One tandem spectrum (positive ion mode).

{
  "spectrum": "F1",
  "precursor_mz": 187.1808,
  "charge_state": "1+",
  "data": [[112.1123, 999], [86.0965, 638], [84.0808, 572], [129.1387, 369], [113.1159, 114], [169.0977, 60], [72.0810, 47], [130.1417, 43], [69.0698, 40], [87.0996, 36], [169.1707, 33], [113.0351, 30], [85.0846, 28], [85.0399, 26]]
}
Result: Ion C10H23N2O+, likely [M+H]+ of C10H22N2O; structure open. RT = 75 s.
Peak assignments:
- 129.1387: C7H17N2+ loss of C3H6O
- 112.1123: C7H14N+ loss of C3H9NO
- 86.0965: C5H12N+ loss of C5H11NO
- 84.0808: C5H10N+ loss of C5H13NO
- 72.0810: C4H10N+ loss of C6H13NO
Structure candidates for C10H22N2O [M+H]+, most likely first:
- CC(=O)CC(C)NCCCCCN (in silico) 21%
- not listed 79%

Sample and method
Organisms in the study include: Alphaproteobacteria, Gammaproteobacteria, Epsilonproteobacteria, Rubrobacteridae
Acquired on: maXis
Extract: acetone extract of biomass
Material: bacterial cells
Method: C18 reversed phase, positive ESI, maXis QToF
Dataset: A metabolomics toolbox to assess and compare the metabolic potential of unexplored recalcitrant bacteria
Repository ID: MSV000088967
